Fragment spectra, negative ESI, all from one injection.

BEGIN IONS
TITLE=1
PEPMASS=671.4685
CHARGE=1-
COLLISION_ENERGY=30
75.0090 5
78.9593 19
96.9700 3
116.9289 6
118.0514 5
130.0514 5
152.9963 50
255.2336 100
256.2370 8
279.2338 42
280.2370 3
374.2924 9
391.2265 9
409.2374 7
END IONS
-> phosphatidic acid; PA 16:0_18:2; C37H69O8P; [M-H]-. Elutes at 7.3 min.
Assigned peaks: 75.0090 C2H3O3-; 78.9593 O3P-; 152.9963 C3H6O5P-; 255.2336 C16H31O2-; 279.2338 C18H31O2-; 391.2265 C19H36O6P-; 409.2374 C19H38O7P-

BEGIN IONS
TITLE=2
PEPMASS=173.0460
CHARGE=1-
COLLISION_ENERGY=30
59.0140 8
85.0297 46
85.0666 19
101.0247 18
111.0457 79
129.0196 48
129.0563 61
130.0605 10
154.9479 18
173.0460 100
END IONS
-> Likely formula C7H10O5 ([M-H]-, ion C7H9O5-). Estimated probability 0.99. Elutes at 7.4 min.
Ranked candidates for C7H10O5 [M-H]-: 2-Oxoheptanedioic acid, O=C(O)CCCCC(=O)C(=O)O 0.30; C=C(C(=O)O)C(O)CCC(=O)O (in silico) 0.05; 2-(2-oxoethyl)pentanedioic acid, O=CCC(CCC(=O)O)C(=O)O 0.04; O=C(O)CCC1OC(=O)CC1O (in silico) 0.03; not listed 0.58
Assigned peaks: 59.0140 C2H3O2-; 85.0297 C4H5O2- (loss of C3H4O3); 85.0666 C5H9O- (loss of C2O4); 101.0247 C4H5O3- (loss of C3H4O2); 111.0457 C6H7O2- (loss of CH2O3); 129.0196 C5H5O4- (loss of C2H4O); 129.0563 C6H9O3- (loss of CO2); 173.0460 precursor

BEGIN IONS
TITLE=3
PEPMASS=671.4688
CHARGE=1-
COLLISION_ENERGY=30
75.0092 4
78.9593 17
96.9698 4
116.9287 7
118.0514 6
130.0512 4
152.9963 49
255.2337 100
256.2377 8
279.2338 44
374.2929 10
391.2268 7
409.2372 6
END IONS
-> Lipid: PA 16:0_18:2 (C37H69O8P, [M-H]-). Chain lengths come from the fragments; sn-positions and double-bond positions are open. Elutes at 7.4 min.
Assigned peaks: 78.9593 O3P-; 152.9963 C3H6O5P-; 255.2337 C16H31O2-; 279.2338 C18H31O2-; 391.2268 C19H36O6P-; 409.2372 C19H38O7P-

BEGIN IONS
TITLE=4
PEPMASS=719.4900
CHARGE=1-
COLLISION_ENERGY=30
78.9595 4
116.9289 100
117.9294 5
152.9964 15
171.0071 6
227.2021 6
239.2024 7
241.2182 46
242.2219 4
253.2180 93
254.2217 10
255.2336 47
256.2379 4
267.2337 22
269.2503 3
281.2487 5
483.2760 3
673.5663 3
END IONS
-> Fragments are those of a phosphatidylglycerol (or its isomer BMP). Mass fits PG 32:1, C38H73O10P, as [M-H]-. Elutes at 7.4 min.
Assigned peaks: 78.9595 O3P-; 152.9964 C3H6O5P-; 171.0071 C3H8O6P-; 227.2021 C14H27O2-; 239.2024 C15H27O2-; 241.2182 C15H29O2-; 253.2180 C16H29O2-; 255.2336 C16H31O2-; 267.2337 C17H31O2-; 281.2487 C18H33O2-

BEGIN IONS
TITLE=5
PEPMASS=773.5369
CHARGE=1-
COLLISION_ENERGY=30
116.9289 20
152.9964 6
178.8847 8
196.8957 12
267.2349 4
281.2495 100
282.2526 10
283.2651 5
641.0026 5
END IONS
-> Composition C42H78O10P-; not identified further. Likely class: Glycerophospholipids. Estimated probability 0.93. Elutes at 7.3 min.
Assigned peaks: 152.9964 C3H6O5P-; 281.2495 C18H33O2-; 283.2651 C18H35O2-

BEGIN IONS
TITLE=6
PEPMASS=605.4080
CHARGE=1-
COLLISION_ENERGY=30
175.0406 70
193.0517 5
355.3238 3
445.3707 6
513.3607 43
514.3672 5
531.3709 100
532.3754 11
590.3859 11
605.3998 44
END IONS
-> Composition C35H57O8-; not identified further. Likely class: Cinnamic acids and derivatives. Estimated probability 1.00. Elutes at 7.4 min.
Assigned peaks: 175.0406 C10H7O3-; 193.0517 C10H9O4-; 445.3707 C29H49O3-; 513.3607 C32H49O5- (loss of C3H8O3); 531.3709 C32H51O6- (loss of C3H6O2); 590.3859 C34H54O8-•

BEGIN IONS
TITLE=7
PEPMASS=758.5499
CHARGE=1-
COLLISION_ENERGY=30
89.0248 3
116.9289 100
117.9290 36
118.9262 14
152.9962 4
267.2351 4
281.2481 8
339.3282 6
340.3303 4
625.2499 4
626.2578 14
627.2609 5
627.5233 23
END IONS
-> Unknown. Elutes at 7.3 min.

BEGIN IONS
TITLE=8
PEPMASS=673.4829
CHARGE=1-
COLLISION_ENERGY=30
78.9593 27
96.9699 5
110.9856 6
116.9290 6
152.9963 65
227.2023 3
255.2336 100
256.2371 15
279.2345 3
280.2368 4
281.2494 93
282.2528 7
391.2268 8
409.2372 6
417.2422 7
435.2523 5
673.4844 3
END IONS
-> PA 16:0_18:1, C37H71O8P, [M-H]-; phosphatidic acid by its class-specific fragments. Elutes at 7.4 min.
Assigned peaks: 78.9593 O3P-; 96.9699 H2O4P-; 110.9856 CH4O4P-; 152.9963 C3H6O5P-; 255.2336 C16H31O2-; 281.2494 C18H33O2-; 391.2268 C19H36O6P-; 409.2372 C19H38O7P-; 417.2422 C21H38O6P-; 435.2523 C21H40O7P-; 673.4844 precursor

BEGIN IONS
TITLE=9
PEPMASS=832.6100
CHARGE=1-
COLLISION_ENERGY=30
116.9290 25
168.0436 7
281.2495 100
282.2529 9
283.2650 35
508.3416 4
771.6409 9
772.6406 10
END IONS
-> Lipid PC 36:1 (C44H86NO8P, [M+HCOO]-); chains and positions are not fixed. Estimated probability 0.97. Elutes at 7.4 min.
Assigned peaks: 168.0436 C4H11NO4P-; 281.2495 C18H33O2-; 283.2650 C18H35O2-; 508.3416 C25H51NO7P-

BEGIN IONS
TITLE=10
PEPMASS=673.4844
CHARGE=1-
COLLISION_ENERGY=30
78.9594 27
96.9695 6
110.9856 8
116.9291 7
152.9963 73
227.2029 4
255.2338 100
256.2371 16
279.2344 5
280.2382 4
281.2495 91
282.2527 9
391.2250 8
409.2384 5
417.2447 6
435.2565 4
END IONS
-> Fragments are those of a phosphatidic acid. Mass fits PA 16:0_18:1, C37H71O8P, as [M-H]-. Double-bond positions are not determined. Elutes at 7.4 min.
Assigned peaks: 78.9594 O3P-; 96.9695 H2O4P-; 110.9856 CH4O4P-; 152.9963 C3H6O5P-; 227.2029 C14H27O2-; 255.2338 C16H31O2-; 279.2344 C18H31O2-; 281.2495 C18H33O2-; 409.2384 C19H38O7P-

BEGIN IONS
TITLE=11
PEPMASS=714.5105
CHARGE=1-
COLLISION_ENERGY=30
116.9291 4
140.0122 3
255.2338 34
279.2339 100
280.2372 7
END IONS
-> Level 3: PE 16:0_18:2 | C39H74NO8P | [M-H]-. Elutes at 7.3 min.
Assigned peaks: 255.2338 C16H31O2-; 279.2339 C18H31O2-

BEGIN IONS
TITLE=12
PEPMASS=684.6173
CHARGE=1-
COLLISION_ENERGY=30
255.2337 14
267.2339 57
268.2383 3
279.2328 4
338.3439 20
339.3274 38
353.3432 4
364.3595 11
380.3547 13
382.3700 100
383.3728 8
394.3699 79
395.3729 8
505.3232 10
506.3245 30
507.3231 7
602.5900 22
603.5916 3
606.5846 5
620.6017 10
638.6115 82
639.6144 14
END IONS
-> Composition C41H82NO6-; not identified further. Likely class: Sphingolipids. Estimated probability 1.00. Elutes at 7.3 min.
Assigned peaks: 255.2337 C16H31O2-; 267.2339 C17H31O2-; 338.3439 C22H44NO-; 339.3274 C22H43O2-; 353.3432 C23H45O2-; 364.3595 C24H46NO-; 380.3547 C24H46NO2-; 382.3700 C24H48NO2-; 394.3699 C25H48NO2-; 602.5900 C40H76NO2- (loss of CH6O4); 606.5846 C39H76NO3- (loss of C2H6O3); 620.6017 C40H78NO3- (loss of CH2O2 + H2O); 638.6115 C40H80NO4- (loss of CH2O2)

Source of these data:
MS platform: Thermo Orbitrap Exploris 120
Study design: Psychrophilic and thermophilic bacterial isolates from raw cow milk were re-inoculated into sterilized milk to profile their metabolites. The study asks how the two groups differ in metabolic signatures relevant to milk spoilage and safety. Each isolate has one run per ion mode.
Method: negative ion mode
Group: thermophile
Treatment: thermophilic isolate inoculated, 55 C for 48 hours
Material: sterilized milk culture
Strain: isolate BR2
Dataset: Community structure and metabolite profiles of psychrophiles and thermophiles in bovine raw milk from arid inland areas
